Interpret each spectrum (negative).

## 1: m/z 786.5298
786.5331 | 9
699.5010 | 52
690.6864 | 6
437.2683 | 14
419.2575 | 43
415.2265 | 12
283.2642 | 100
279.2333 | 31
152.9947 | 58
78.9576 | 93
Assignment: Main product ions: 437.2683 C21H42O7P-, 419.2575 C21H40O6P-, 415.2265 C28H31O3-, 283.2642 C18H35O2-, 279.2333 C18H31O2-, 152.9947 C3H6O5P-. C42H77NO10P-; most likely C42H78NO10P as [M-H]-. No structure assigned. Class: Glycerophospholipids. Observed at 6.9 min. Collision energy 40.

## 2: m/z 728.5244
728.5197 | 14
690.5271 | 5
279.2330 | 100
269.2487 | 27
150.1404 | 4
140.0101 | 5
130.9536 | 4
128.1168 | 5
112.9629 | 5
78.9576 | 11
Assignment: Peaks explained: 279.2330 C18H31O2-, 269.2487 C17H33O2-, 130.9536 C3O4P-. C40H75NO8P-; most likely C40H76NO8P as [M-H]-. No structure assigned. Class: Glycerophospholipids. Observed at 8.2 min. Collision energy 40.

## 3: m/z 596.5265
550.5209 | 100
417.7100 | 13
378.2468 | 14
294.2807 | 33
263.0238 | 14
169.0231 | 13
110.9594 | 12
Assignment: Peaks explained: 550.5209 C35H68NO3-, 294.2807 C19H36NO-. Ion formula C36H70NO5-; adduct and structure open. Observed at 9.7 min. Collision energy 40.

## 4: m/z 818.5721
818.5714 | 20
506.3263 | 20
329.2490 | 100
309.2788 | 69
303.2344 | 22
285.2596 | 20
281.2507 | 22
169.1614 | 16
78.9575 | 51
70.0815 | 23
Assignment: Main product ions: 506.3263 C25H49NO7P-, 329.2490 C22H33O2-, 309.2788 C20H37O2-. C47H81NO8P-; most likely C47H82NO8P as [M-H]-. No structure assigned. Observed at 10.3 min. Collision energy 40.

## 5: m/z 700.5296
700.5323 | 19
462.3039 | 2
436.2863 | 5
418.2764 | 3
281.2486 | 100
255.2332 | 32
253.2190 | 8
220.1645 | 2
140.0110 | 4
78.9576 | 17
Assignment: Fragments: 281.2486 C18H33O2-, 255.2332 C16H31O2-. Lipid PE O-34:2 (C39H76NO7P, [M-H]-), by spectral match. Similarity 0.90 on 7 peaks. Observed at 10.3 min. Collision energy 40.

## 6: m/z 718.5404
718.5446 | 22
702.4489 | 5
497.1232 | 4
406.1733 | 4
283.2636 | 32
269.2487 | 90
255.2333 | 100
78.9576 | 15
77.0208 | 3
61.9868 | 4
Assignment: Assigned ions: 283.2636 C18H35O2-, 269.2487 C17H33O2-, 255.2333 C16H31O2-. Ion formula C39H77NO8P-; adduct and structure open. Class: Glycerophospholipids. Observed at 11.3 min. Collision energy 40.

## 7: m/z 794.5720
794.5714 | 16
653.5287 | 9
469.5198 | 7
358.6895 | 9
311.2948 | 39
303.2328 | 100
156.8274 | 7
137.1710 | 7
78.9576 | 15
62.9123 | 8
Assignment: Peaks explained: 311.2948 C20H39O2-, 303.2328 C20H31O2-. C45H81NO8P-; most likely C45H82NO8P as [M-H]-. No structure assigned. Observed at 11.9 min. Collision energy 40.

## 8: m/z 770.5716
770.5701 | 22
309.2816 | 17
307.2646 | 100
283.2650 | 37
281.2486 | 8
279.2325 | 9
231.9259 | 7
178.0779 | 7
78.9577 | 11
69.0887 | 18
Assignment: C43H81NO8P-; most likely C43H82NO8P as [M-H]-. No structure assigned. Observed at 12.1 min. Collision energy 40.

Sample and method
Organism or sample type: Mus musculus
Instrument: Thermo Q Exactive Plus Orbitrap
Genotype: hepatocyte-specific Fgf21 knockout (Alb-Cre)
Time: 8 weeks post-surgery
Material: heart
Treatment: transverse aortic constriction
Method: negative ion mode, reversed phase C18
Sample: sample source: Heart
Study: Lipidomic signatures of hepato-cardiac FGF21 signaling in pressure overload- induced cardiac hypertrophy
